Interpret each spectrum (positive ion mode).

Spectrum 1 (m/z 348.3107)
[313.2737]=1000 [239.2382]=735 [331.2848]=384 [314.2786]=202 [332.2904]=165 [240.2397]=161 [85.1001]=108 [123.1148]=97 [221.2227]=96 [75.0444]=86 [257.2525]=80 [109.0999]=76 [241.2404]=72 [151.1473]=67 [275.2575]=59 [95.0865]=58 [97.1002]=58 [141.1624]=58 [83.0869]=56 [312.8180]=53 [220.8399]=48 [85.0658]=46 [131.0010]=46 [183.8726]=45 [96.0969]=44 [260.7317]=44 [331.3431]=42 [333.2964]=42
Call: C19H38O4, [M+NH4]+: MG 16:0 or an isomer (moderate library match). (monoacylglycerol). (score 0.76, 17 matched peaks). Observed at 7.5 min.
Peak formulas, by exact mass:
331.2848 = C19H39O4+
313.2737 = C19H37O3+
275.2575 = C16H35O3+
239.2382 = C16H31O+
109.0999 = C8H13+
97.1002 = C7H13+
95.0865 = C7H11+
85.1001 = C6H13+
75.0444 = C3H7O2+

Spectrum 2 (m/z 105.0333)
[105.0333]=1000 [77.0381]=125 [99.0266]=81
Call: Composition C7H5O+; not identified further. Estimated probability 0.96. Observed at 5.6 min.
Peak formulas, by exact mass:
105.0333 = C7H5O+ precursor
77.0381 = C6H5+

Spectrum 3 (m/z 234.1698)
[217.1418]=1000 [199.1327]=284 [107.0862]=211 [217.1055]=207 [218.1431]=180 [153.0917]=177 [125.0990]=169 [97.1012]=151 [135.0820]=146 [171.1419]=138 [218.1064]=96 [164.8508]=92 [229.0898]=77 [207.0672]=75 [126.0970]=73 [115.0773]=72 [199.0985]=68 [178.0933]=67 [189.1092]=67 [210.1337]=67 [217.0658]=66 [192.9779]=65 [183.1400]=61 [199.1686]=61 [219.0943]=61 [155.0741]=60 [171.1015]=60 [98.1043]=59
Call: Composition C11H24NO4+; not identified further. Estimated probability 0.97. Observed at 4.4 min.
Peak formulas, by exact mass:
217.1418 = C11H21O4+
199.1327 = C11H19O3+
171.1015 = C9H15O3+
153.0917 = C9H13O2+
107.0862 = C8H11+
97.1012 = C7H13+

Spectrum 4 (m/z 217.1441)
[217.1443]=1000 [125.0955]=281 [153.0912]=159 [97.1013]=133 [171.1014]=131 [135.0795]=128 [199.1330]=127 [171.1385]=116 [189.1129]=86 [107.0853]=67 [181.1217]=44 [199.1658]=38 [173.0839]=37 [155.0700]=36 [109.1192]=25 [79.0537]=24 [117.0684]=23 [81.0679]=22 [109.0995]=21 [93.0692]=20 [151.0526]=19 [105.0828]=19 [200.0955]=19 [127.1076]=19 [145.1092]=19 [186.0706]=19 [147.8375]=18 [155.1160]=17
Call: Composition C11H21O4+; not identified further. Estimated probability 1.00. Co-elutes with scan 3, which gives this ion as a fragment: possibly formed in the source. Observed at 4.4 min.
Peak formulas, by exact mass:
217.1443 = C11H21O4+ precursor
199.1330 = C11H19O3+
189.1129 = C9H17O4+
181.1217 = C11H17O2+
171.1385 = C10H19O2+
171.1014 = C9H15O3+
155.0700 = C8H11O3+
153.0912 = C9H13O2+
135.0795 = C9H11O+
125.0955 = C8H13O+
107.0853 = C8H11+
97.1013 = C7H13+
93.0692 = C7H9+
79.0537 = C6H7+

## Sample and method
Study organism: Homo sapiens
MS platform: maXis
Preparation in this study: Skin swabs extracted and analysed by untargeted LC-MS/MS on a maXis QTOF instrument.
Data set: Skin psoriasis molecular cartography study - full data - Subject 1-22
